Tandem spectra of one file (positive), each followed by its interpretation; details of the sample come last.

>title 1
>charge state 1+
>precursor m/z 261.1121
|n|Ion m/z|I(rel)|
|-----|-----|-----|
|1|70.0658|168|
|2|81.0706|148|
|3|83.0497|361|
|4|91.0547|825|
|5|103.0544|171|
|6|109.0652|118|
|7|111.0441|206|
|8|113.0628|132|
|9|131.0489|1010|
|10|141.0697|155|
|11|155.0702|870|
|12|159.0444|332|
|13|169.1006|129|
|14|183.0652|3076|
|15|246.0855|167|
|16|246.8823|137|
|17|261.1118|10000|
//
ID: Composition C15H17O4+; not identified further. tR 270 s.
Peaks:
  81.0706: C6H9+
  83.0497: C5H7O+
  91.0547: C7H7+
  103.0544: C8H7+
  111.0441: C6H7O2+
  131.0489: C9H7O+
  141.0697: C11H9+
  155.0702: C8H11O3+
  159.0444: C10H7O2+
  169.1006: C13H13+
  183.0652: C9H11O4+
  261.1118: C15H17O4+ (precursor)

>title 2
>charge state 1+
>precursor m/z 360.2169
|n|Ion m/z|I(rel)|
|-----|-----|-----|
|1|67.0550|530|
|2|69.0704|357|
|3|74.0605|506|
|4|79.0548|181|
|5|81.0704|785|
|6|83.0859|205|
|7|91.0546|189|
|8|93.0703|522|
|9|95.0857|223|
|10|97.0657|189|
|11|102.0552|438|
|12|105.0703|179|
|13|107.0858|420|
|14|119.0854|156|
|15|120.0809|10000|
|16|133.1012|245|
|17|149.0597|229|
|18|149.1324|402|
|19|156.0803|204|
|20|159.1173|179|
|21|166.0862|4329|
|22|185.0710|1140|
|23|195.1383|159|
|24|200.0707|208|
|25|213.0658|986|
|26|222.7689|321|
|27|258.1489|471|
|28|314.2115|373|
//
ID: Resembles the [M+H]+ spectrum of FA 10:1 amide of phenylalanine (m/z 318.2064); the precursor differs by +C2H2O. Ion C21H30NO4+, neutral C21H29NO4. The formula is firmer than the structure. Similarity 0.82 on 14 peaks. tR 270 s.
Peaks:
  67.0550: C5H7+
  69.0704: C5H9+
  79.0548: C6H7+
  81.0704: C6H9+
  83.0859: C6H11+
  93.0703: C7H9+
  95.0857: C7H11+
  97.0657: C6H9O+
  107.0858: C8H11+
  120.0809: C8H10N+
  149.0597: C9H9O2+
  166.0862: C9H12NO2+
  195.1383: C12H19O2+
  314.2115: C20H28NO2+

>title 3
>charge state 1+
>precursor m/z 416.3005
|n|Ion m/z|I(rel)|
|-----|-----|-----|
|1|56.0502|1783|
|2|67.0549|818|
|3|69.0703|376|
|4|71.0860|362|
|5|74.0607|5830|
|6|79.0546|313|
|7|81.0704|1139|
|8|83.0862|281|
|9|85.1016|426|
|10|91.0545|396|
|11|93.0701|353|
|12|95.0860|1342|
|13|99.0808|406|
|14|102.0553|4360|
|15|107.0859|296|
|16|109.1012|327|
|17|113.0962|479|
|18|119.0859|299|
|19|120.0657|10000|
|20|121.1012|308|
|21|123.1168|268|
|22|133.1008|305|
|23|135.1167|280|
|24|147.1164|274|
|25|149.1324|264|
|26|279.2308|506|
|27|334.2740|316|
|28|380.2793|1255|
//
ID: Ion C22H42NO6+, likely [M+H]+ of C22H41NO6; structure open. tR 272 s.
Peaks:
  56.0502: C3H6N+
  67.0549: C5H7+
  74.0607: C3H8NO+
  81.0704: C6H9+
  85.1016: C6H13+
  95.0860: C7H11+
  99.0808: C6H11O+
  102.0553: C4H8NO2+
  113.0962: C7H13O+
  120.0657: C4H10NO3+
  380.2793: C22H38NO4+

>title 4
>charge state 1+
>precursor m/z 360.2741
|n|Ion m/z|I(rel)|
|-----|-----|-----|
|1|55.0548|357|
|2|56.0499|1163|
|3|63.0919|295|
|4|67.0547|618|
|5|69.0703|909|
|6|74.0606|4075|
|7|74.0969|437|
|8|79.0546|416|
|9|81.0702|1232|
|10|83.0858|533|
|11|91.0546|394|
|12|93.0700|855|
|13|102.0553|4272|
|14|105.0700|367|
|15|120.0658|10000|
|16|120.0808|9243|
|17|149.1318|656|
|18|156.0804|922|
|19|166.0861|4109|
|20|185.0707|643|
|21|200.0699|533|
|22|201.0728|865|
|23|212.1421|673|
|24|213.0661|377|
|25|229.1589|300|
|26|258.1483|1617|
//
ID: Ion C19H38NO5+, likely [M+H]+ of C19H37NO5; structure open. tR 272 s.
Ranked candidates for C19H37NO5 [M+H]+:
  CC(O)C(NC(=O)CCCCCCCCCCCCCCO)C(=O)O (in silico) 14%
  CCCCCCC(O)CCCCCCCC(=O)NC(C(=O)O)C(C)O (in silico) 5%
  other 81%
Peaks:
  56.0499: C3H6N+
  67.0547: C5H7+
  69.0703: C5H9+
  74.0606: C3H8NO+
  74.0969: C4H12N+
  79.0546: C6H7+
  81.0702: C6H9+
  83.0858: C6H11+
  93.0700: C7H9+
  102.0553: C4H8NO2+
  120.0658: C4H10NO3+
  120.0808: C8H10N+
  149.1318: C11H17+
  156.0804: C11H10N+
  166.0861: C9H12NO2+

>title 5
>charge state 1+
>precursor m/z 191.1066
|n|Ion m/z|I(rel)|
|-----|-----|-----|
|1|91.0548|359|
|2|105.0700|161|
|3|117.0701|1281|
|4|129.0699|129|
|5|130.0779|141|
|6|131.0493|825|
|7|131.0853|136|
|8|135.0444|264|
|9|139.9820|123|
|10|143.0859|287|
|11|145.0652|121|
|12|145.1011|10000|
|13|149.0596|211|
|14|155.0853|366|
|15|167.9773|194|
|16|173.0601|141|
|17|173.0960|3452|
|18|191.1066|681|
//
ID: Putatively Butylphthalide (C12H14O2, [M+H]+): CCCCC1OC(=O)c2ccccc21. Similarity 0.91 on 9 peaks. tR 273 s.
Peaks:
  91.0548: C7H7+ benzyl/tropylium
  105.0700: C8H9+
  117.0701: C9H9+
  131.0493: C9H7O+
  135.0444: C8H7O2+
  143.0859: C11H11+
  145.1011: C11H13+
  155.0853: C12H11+
  173.0960: C12H13O+
  191.1066: C12H15O2+ (precursor)

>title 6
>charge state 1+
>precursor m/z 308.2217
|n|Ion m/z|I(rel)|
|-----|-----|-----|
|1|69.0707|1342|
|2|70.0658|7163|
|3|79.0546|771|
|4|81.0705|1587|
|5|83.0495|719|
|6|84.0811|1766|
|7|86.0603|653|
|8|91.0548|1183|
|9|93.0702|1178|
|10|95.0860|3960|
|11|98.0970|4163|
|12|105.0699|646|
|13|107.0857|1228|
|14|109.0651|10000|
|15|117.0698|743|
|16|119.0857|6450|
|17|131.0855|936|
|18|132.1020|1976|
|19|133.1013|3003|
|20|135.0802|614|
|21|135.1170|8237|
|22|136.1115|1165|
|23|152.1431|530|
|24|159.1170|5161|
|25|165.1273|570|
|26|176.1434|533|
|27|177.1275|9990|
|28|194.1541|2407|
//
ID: Ion C18H30NO3+, likely [M+H]+ of C18H29NO3; structure open. tR 273 s.
Peaks:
  69.0707: C5H9+
  70.0658: C4H8N+
  79.0546: C6H7+
  81.0705: C6H9+
  83.0495: C5H7O+
  84.0811: C5H10N+
  86.0603: C4H8NO+
  91.0548: C7H7+
  93.0702: C7H9+
  95.0860: C7H11+
  98.0970: C6H12N+
  105.0699: C8H9+
  107.0857: C8H11+
  109.0651: C7H9O+
  117.0698: C9H9+
  119.0857: C9H11+
  131.0855: C10H11+
  132.1020: C6H14NO2+
  133.1013: C10H13+
  135.0802: C9H11O+
  135.1170: C10H15+
  136.1115: C9H14N+
  152.1431: C10H18N+
  159.1170: C12H15+
  165.1273: C11H17O+
  176.1434: C12H18N+
  177.1275: C12H17O+
  194.1541: C12H20NO+

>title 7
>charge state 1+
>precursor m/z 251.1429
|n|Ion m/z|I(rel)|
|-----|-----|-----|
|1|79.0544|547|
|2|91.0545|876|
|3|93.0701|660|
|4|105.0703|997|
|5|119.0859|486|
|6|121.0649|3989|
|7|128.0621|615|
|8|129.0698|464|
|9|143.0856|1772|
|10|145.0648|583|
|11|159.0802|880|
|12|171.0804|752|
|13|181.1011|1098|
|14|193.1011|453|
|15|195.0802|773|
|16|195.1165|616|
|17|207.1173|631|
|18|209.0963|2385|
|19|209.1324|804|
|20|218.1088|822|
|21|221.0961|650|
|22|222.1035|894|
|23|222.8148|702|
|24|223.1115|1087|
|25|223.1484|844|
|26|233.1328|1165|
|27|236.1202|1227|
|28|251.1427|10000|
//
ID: Composition C18H19O+; not identified further. tR 275 s.
Peaks:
  79.0544: C6H7+
  91.0545: C7H7+
  93.0701: C7H9+
  105.0703: C8H9+
  119.0859: C9H11+
  121.0649: C8H9O+
  128.0621: C10H8+•
  129.0698: C10H9+
  143.0856: C11H11+
  145.0648: C10H9O+
  159.0802: C11H11O+
  171.0804: C12H11O+
  181.1011: C14H13+
  193.1011: C15H13+
  195.0802: C14H11O+
  195.1165: C15H15+
  207.1173: C16H15+
  209.0963: C15H13O+
  209.1324: C16H17+
  218.1088: C17H14+•
  221.0961: C16H13O+
  222.1035: C16H14O+•
  223.1115: C16H15O+
  223.1484: C17H19+
  233.1328: C18H17+
  236.1202: C17H16O+•
  251.1427: C18H19O+ (precursor)

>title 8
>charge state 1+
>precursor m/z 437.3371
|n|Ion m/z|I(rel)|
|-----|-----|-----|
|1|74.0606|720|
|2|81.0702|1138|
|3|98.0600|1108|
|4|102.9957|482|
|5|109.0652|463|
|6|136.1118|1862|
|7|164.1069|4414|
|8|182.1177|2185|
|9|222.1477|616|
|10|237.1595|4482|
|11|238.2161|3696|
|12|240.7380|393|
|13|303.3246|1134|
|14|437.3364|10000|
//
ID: Ion C25H45N2O4+, likely [M+H]+ of C25H44N2O4; structure open. tR 277 s.
Peaks:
  74.0606: C3H8NO+
  81.0702: C6H9+
  98.0600: C5H8NO+
  109.0652: C7H9O+
  136.1118: C9H14N+
  164.1069: C10H14NO+
  182.1177: C10H16NO2+
  237.1595: C13H21N2O2+
  238.2161: C15H28NO+
  437.3364: C25H45N2O4+ (precursor)

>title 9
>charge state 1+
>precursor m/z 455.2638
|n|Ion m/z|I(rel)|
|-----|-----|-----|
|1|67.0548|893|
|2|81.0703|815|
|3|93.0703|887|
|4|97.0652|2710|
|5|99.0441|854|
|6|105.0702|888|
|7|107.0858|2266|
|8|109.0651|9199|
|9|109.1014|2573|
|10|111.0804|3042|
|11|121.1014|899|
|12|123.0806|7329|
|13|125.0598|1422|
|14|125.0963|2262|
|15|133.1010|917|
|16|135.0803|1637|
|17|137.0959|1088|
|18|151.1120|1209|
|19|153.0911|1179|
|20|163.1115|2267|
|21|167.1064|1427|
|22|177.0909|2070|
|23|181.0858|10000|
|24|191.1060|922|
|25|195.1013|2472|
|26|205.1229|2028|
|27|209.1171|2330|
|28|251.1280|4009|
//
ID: Composition C24H39O8+; not identified further. tR 281 s.
Peaks:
  67.0548: C5H7+
  81.0703: C6H9+
  93.0703: C7H9+
  97.0652: C6H9O+
  99.0441: C5H7O2+
  105.0702: C8H9+
  107.0858: C8H11+
  109.0651: C7H9O+
  109.1014: C8H13+
  111.0804: C7H11O+
  121.1014: C9H13+
  123.0806: C8H11O+
  125.0598: C7H9O2+
  125.0963: C8H13O+
  133.1010: C10H13+
  135.0803: C9H11O+
  137.0959: C9H13O+
  151.1120: C10H15O+
  153.0911: C9H13O2+
  163.1115: C11H15O+
  167.1064: C10H15O2+
  177.0909: C11H13O2+
  181.0858: C10H13O3+
  191.1060: C12H15O2+
  195.1013: C11H15O3+
  205.1229: C13H17O2+
  209.1171: C12H17O3+
  251.1280: C14H19O4+

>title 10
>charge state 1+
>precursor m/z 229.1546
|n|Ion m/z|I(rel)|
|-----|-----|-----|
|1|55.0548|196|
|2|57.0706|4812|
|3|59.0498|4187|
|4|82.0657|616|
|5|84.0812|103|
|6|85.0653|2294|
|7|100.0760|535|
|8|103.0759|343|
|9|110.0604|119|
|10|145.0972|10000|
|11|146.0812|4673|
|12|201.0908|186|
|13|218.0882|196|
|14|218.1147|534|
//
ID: Ion C11H21N2O3+, likely [M+H]+ of C11H20N2O3; structure open. tR 285 s.
Ranked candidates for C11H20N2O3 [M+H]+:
  Oximoaspergillimide, CC(C)CC(=O)NC(=O)C(CC(C)C)=NO 35%
  other 65%
Peaks:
  57.0706: C4H9+
  59.0498: C3H7O+
  82.0657: C5H8N+
  85.0653: C5H9O+
  100.0760: C5H10NO+
  145.0972: C6H13N2O2+
  146.0812: C6H12NO3+

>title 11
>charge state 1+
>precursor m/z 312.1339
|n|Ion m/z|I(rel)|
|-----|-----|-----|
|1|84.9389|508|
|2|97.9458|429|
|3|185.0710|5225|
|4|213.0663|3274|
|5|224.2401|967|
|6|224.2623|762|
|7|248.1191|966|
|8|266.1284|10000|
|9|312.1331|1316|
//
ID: Ion C17H18N3O3+, likely [M+H]+ of C17H17N3O3; structure open. tR 299 s.
Ranked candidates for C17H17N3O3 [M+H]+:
  CC(C)C(NC(=O)c1cc2c(cn1)[nH]c1ccccc12)C(=O)O 31%
  CC(C)C(NC(=O)c1nccc2c1[nH]c1ccccc12)C(=O)O (in silico) 9%
  other 60%
Peaks:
  185.0710: C11H9N2O+
  213.0663: C12H9N2O2+
  248.1191: C16H14N3+
  266.1284: C16H16N3O+
  312.1331: C17H18N3O3+ (precursor)

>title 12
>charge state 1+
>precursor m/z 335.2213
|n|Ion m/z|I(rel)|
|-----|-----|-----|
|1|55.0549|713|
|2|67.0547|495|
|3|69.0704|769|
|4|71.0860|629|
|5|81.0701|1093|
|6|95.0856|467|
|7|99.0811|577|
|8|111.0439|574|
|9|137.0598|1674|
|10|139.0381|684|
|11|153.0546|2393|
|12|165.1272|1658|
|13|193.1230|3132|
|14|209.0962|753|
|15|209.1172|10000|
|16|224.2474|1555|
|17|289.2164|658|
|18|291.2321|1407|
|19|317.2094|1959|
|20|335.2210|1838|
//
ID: Composition C20H31O4+; not identified further. tR 307 s.
Peaks:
  55.0549: C4H7+
  67.0547: C5H7+
  69.0704: C5H9+
  71.0860: C5H11+
  81.0701: C6H9+
  95.0856: C7H11+
  99.0811: C6H11O+
  111.0439: C6H7O2+
  137.0598: C8H9O2+
  153.0546: C8H9O3+
  165.1272: C11H17O+
  193.1230: C12H17O2+
  209.1172: C12H17O3+
  289.2164: C19H29O2+
  291.2321: C19H31O2+
  335.2210: C20H31O4+ (precursor)

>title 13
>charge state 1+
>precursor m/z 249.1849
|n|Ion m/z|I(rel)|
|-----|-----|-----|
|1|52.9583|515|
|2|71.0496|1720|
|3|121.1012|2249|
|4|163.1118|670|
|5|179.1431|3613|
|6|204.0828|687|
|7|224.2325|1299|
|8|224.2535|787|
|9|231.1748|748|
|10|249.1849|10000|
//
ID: Composition C16H25O2+; not identified further. tR 318 s.
Peaks:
  71.0496: C4H7O+
  121.1012: C9H13+
  163.1118: C11H15O+
  179.1431: C12H19O+
  231.1748: C16H23O+
  249.1849: C16H25O2+ (precursor)

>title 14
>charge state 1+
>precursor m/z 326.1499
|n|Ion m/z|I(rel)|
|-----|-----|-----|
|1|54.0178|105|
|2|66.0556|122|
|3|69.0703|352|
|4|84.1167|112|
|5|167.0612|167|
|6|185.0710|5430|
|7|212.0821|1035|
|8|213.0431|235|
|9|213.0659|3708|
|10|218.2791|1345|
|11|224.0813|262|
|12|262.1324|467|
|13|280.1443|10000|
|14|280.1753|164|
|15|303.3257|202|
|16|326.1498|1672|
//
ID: Ion C18H20N3O3+, likely [M+H]+ of C18H19N3O3; structure open. tR 318 s.
Ranked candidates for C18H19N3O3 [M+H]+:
  CCC(C)C(NC(=O)c1cc2c(cn1)[nH]c1ccccc12)C(=O)O 5%
  CC(C)CC(NC(=O)c1nccc2c1[nH]c1ccccc12)C(=O)O (in silico) 4%
  CC(C)CC(NC(=O)c1cc2c(cn1)[nH]c1ccccc12)C(=O)O 3%
  other 88%
Peaks:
  185.0710: C11H9N2O+
  212.0821: C12H10N3O+
  213.0659: C12H9N2O2+
  280.1443: C17H18N3O+
  326.1498: C18H20N3O3+ (precursor)

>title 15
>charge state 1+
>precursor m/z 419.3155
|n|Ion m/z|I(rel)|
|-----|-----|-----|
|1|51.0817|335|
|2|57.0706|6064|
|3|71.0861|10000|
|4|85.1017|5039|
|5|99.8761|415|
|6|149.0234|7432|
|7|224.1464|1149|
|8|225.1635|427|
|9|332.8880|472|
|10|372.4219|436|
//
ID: Composition C26H43O4+; not identified further. Likely class: Benzene and substituted derivatives. tR 320 s.
Peaks:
  57.0706: C4H9+
  71.0861: C5H11+
  85.1017: C6H13+
  149.0234: C8H5O3+
  225.1635: C17H21+

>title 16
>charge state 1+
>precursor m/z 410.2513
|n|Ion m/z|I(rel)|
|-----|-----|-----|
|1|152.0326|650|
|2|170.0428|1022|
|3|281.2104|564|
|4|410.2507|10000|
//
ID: Composition C20H37NNaO6+; not identified further. tR 324 s.
Ranked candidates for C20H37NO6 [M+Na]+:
  CCCCCCCCCCCCC(O)CC(=O)NC(CCC(=O)O)C(=O)O (in silico) 13%
  other 87%
Peaks:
  152.0326: C5H7NNaO3+
  170.0428: C5H9NNaO4+
  410.2507: C20H37NNaO6+ (precursor)

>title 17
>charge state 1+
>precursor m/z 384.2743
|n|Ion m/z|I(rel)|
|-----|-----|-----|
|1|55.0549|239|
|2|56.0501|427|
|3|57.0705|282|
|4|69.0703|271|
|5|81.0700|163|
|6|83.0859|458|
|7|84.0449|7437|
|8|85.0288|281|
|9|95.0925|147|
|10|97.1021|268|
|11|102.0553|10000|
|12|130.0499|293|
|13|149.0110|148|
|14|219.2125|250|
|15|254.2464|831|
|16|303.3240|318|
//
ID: Tentative: FA 16:1 amide of glutamic acid (C21H37NO5, [M+H]+). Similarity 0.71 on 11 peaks. tR 328 s.
Peaks:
  55.0549: C4H7+
  56.0501: C3H6N+
  57.0705: C4H9+
  69.0703: C5H9+
  81.0700: C6H9+
  83.0859: C6H11+
  84.0449: C4H6NO+
  85.0288: C4H5O2+
  97.1021: C7H13+
  102.0553: C4H8NO2+
  130.0499: C5H8NO3+

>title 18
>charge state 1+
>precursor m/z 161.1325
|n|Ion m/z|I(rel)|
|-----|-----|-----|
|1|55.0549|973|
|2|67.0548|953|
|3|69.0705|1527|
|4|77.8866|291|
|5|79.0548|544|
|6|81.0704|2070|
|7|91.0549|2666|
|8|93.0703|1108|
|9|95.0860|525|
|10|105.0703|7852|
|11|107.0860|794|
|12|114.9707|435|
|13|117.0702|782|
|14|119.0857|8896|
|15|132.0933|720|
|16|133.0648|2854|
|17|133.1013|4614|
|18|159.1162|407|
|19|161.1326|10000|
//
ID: Composition C12H17+; not identified further. tR 330 s.
Peaks:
  55.0549: C4H7+
  67.0548: C5H7+
  69.0705: C5H9+
  79.0548: C6H7+
  81.0704: C6H9+
  91.0549: C7H7+
  93.0703: C7H9+
  95.0860: C7H11+
  105.0703: C8H9+
  107.0860: C8H11+
  117.0702: C9H9+
  119.0857: C9H11+
  133.1013: C10H13+
  161.1326: C12H17+ (precursor)

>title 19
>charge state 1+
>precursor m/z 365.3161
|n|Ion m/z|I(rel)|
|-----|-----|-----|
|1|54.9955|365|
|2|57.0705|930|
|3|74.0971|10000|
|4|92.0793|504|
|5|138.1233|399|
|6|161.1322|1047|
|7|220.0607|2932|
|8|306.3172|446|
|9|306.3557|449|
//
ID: Composition C22H41N2O2+; not identified further. tR 331 s.
Peaks:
  57.0705: C4H9+
  74.0971: C4H12N+
  161.1322: C12H17+
  306.3172: C21H40N+

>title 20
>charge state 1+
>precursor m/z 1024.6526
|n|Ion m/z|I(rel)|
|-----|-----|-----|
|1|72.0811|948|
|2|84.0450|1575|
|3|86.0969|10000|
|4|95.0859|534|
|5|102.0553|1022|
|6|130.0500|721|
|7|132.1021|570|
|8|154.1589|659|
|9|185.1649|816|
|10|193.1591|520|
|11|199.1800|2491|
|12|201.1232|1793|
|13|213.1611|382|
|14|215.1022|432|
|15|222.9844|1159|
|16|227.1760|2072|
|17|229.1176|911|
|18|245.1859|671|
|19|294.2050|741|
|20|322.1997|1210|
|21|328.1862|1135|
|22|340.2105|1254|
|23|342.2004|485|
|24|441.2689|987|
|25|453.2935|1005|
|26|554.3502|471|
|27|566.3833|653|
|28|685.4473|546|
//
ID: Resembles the [M+H]+ spectrum of Surfactin B (CC(C)CCCCCCCCC1CC(=O)NC(CCC(=O)O)C(=O)NC(CC(C)C)C(=O)NC(CC(C)C)C(=O)NC(C(C)C)C(=O)NC(CC(=O)O)C(=O)NC(CC(C)C)C(=O)NC(CC(C)C)C(=O)O1, m/z 1022.6748); the precursor differs by +O -CH2. That gives C51H89N7O14 ([M+H]+). The formula is firmer than the structure. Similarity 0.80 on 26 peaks. tR 339 s.
Peaks:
  84.0450: C4H6NO+
  86.0969: C5H12N+
  102.0553: C4H8NO2+
  130.0500: C5H8NO3+
  132.1021: C6H14NO2+
  154.1589: C10H20N+
  185.1649: C10H21N2O+
  199.1800: C11H23N2O+
  201.1232: C9H17N2O3+
  213.1611: C11H21N2O2+
  215.1022: C9H15N2O4+
  227.1760: C12H23N2O2+
  245.1859: C12H25N2O3+
  340.2105: C14H26N7O3+
  453.2935: C19H41N4O8+
  685.4473: C32H65N2O13+

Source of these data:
Listed for the study as a whole: Botrytis cinerea, Bacillus subtilis
Instrument: Q Exactive HF
Study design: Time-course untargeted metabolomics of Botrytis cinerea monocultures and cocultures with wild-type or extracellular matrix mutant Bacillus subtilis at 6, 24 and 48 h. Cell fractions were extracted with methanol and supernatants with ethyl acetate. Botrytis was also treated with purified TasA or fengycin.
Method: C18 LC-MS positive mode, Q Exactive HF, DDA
Project: Botrytis-Bacillus - Interaction
MassIVE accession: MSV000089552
